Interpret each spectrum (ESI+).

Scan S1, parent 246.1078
246.109  100% = precursor
130.086  57% = C6H12NO2+ (C3H4N2O3 lost)
132.077  28% = C4H10N3O2+ (C5H6O3 lost)
84.081  27% = C5H10N+ (C4H6N2O5 lost)
70.065  20% = C4H8N+ (C5H8N2O5 lost)
186.088  18% = C7H12N3O3+ (C2H4O2 lost)
116.071  15% = C5H10NO2+ (C4H6N2O3 lost)
84.044  11% = C4H6NO+ (C5H10N2O4 lost)
228.101  9%
147.076  9% = C5H11N2O3+ (C4H5NO2 lost)
114.055  9% = C5H8NO2+ (C4H8N2O3 lost)
227.103  8%
114.066  8% = C4H8N3O+ (C5H8O4 lost)
90.055  8% = C3H8NO2+ (C6H8N2O3 lost)
130.050  8% = C5H8NO3+ (C4H8N2O2 lost)
72.081  8% = C4H10N+ (C5H6N2O5 lost)
128.071  7% = C6H10NO2+ (C3H6N2O3 lost)
129.102  6% = C6H13N2O+ (C3H3NO4 lost)
211.108  5%
184.072  5% = C7H10N3O3+ (C2H6O2 lost)
87.055  4% = C3H7N2O+ (C6H9NO4 lost)
201.124  4%
102.055  4% = C4H8NO2+ (C5H8N2O3 lost)
140.082  4% = C6H10N3O+ (C3H6O4 lost)
86.060  3% = C4H8NO+ (C5H8N2O4 lost)
142.086  3% = C7H12NO2+ (C2H4N2O3 lost)
228.125  3%
98.984  3%
203.060  3%
229.118  3%
88.039  3% = C3H6NO2+ (C6H10N2O3 lost)
133.061  3% = C4H9N2O3+ (C5H7NO2 lost)
86.097  2% = C5H12N+ (C4H4N2O5 lost)
209.092  2%
113.034  2%
159.077  2%
Result: Best ion formula, uncertain: C9H16N3O5+. Likely class: Carboxylic acids and derivatives. Retention time: 0.3 min.

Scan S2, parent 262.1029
84.081  100% = C5H10N+ (C4H6N2O6 lost)
84.044  100% = C4H6NO+ (C5H10N2O5 lost)
130.086  99% = C6H12NO2+ (C3H4N2O4 lost)
227.066  63% = C9H11N2O5+ (H2O + NH3 lost)
134.045  58% = C4H8NO4+ (C5H8N2O2 lost)
133.061  47% = C4H9N2O3+ (C5H7NO3 lost)
244.094  43% = C9H14N3O5+ (H2O lost)
146.117  35% = C7H16NO2+ (C2N2O4 lost)
245.076  32% = C9H13N2O6+ (NH3 lost)
262.103  30% = precursor
181.061  29% = C8H9N2O3+ (CH7NO3 lost)
128.071  29% = C6H10NO2+ (C3H6N2O4 lost)
129.102  28% = C6H13N2O+ (C3H3NO5 lost)
88.039  26% = C3H6NO2+ (C6H10N2O4 lost)
173.092  24% = C7H13N2O3+ (C2H3NO3 lost)
102.055  23% = C4H8NO2+ (C5H8N2O4 lost)
130.050  23% = C5H8NO3+ (C4H8N2O3 lost)
185.055  22% = C7H9N2O4+ (C2H7NO2 lost)
144.102  21% = C7H14NO2+ (C2H2N2O4 lost)
87.055  19% = C3H7N2O+ (C6H9NO5 lost)
172.071  19% = C6H10N3O3+ (C3H6O3 lost)
136.039  18% = C7H6NO2+ (C2H10N2O4 lost)
199.072  18% = C8H11N2O4+ (CH5NO2 lost)
182.045  18% = C8H8NO4+ (CH8N2O2 lost)
209.056  17% = C9H9N2O4+ (2 H2O + NH3 lost)
83.060  16% = C4H7N2+ (C5H9NO6 lost)
147.112  16% = C6H15N2O2+ (C3HNO4 lost)
199.108  16%
129.066  15% = C5H9N2O2+ (C4H7NO4 lost)
203.066  14% = C7H11N2O5+ (C2H5NO lost)
226.084  14%
101.071  13% = C4H9N2O+ (C5H7NO5 lost)
116.034  13% = C4H6NO3+ (C5H10N2O3 lost)
245.114  13%
228.050  12%
89.071  12% = C3H9N2O+ (C6H7NO5 lost)
Result: Ion C9H16N3O6+, likely [M+H]+ of C9H15N3O6; structure open. Likely class: Carboxylic acids and derivatives. Retention time: 0.3 min.
Possible structures for C9H15N3O6 [M+H]+ (probability): 51% Gln-Asp, NC(=O)CCC(N)C(=O)NC(CC(=O)O)C(=O)O; 4% aspartylglutamine, NC(=O)CCC(NC(=O)C(N)CC(=O)O)C(=O)O; 3% glu-asn, NC(=O)CC(NC(=O)C(N)CCC(=O)O)C(=O)O; 42% something else

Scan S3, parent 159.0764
159.076  100% = precursor
101.060  73% = C5H9O2+ (CH2N2O lost)
113.071  73% = C5H9N2O+ (CH2O2 lost)
60.081  47% = C3H10N+ (C3HNO3 lost)
70.065  40% = C4H8N+ (C2H3NO3 lost)
55.055  16% = C4H7+ (C2H4N2O3 lost)
113.964  13%
83.049  10% = C5H7O+ (CH4N2O2 lost)
84.960  8%
83.060  7% = C4H7N2+ (C2H4O3 lost)
84.044  7% = C4H6NO+ (C2H5NO2 lost)
100.076  6% = C5H10NO+ (CHNO2 lost)
125.002  6%
114.055  6% = C5H8NO2+ (CH3NO lost)
117.066  4% = C4H9N2O2+ (C2H2O lost)
72.081  4% = C4H10N+ (C2HNO3 lost)
131.974  4%
72.045  4% = C3H6NO+ (C3H5NO2 lost)
115.087  3% = C5H11N2O+ (CO2 lost)
128.019  3%
97.008  3%
114.091  3%
84.081  3%
114.074  3%
106.992  3%
96.081  3%
59.050  2%
86.060  2%
116.071  2%
142.086  2%
96.044  2%
72.937  2%
100.039  2%
60.045  2%
130.035  2%
130.050  2%
Result: Ion formula C6H11N2O3+; adduct and structure open. Likely class: Carboxylic acids and derivatives. Retention time: 0.3 min.

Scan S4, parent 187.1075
116.071  100% = C5H10NO2+ (C3H5NO lost)
70.065  47% = C4H8N+ (C4H7NO3 lost)
187.108  14% = precursor
126.055  12% = C6H8NO2+ (C2H7NO lost)
84.044  9% = C4H6NO+ (C4H9NO2 lost)
165.007  8%
72.081  6% = C4H10N+ (C4H5NO3 lost)
128.071  6% = C6H10NO2+ (C2H5NO lost)
84.960  6%
146.029  6%
105.003  5%
84.081  5% = C5H10N+ (C3H5NO3 lost)
137.012  4%
117.074  3%
144.066  3%
145.035  2%
124.039  2%
119.975  2%
142.086  2%
128.019  2%
Result: Ion C8H15N2O3+, likely [M+H]+ of C8H14N2O3; structure open. Likely class: Carboxylic acids and derivatives. Retention time: 0.3 min.
Possible structures for C8H14N2O3 [M+H]+ (probability): 35% Alanyl-proline, CC(N)C(=O)N1CCCC1C(=O)O; 23% 1-[2-(methylamino)acetyl]pyrrolidine-2-carboxylic acid, CNCC(=O)N1CCCC1C(=O)O; 42% something else

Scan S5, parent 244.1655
84.081  100% = C5H10N+ (C6H12N2O3 lost)
116.071  46% = C5H10NO2+ (C6H12N2O lost)
70.065  34% = C4H8N+ (C7H14N2O3 lost)
244.165  30% = precursor
227.103  30%
72.081  24% = C4H10N+ (C7H12N2O3 lost)
129.102  19% = C6H13N2O+ (C5H9NO2 lost)
84.044  19% = C4H6NO+ (C7H16N2O2 lost)
220.982  18%
101.107  12% = C5H13N2+ (C6H9NO3 lost)
226.119  12%
147.113  11% = C6H15N2O2+ (C5H7NO lost)
112.051  11% = C4H6N3O+ (C7H16O2 lost)
227.138  10% = C11H19N2O3+ (NH3 lost)
225.123  9%
181.097  7%
209.092  7%
195.113  7%
207.113  6%
226.155  6% = C11H20N3O2+ (H2O lost)
86.097  6% = C5H12N+ (C6H10N2O3 lost)
153.102  6%
165.102  6%
209.128  5% = C11H17N2O2+ (H2O + NH3 lost)
130.086  5% = C6H12NO2+ (C5H10N2O lost)
127.087  4%
83.060  4%
158.081  3%
221.931  3%
208.116  3%
85.084  3%
128.071  3%
155.081  3%
221.983  3%
102.055  3% = C4H8NO2+ (C7H14N2O lost)
192.986  2%
Result: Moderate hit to Lysylproline, NCCCCC(N)C(=O)N1CCCC1C(=O)O; C11H21N3O3 as [M+H]+. The formula is firmer than the structure. Retention time: 0.3 min.

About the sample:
Acquired on: Q Exactive
Study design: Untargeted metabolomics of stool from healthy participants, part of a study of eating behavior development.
Run type: blank
Method: C18 RP-UHPLC, Q Exactive, positive mode
Data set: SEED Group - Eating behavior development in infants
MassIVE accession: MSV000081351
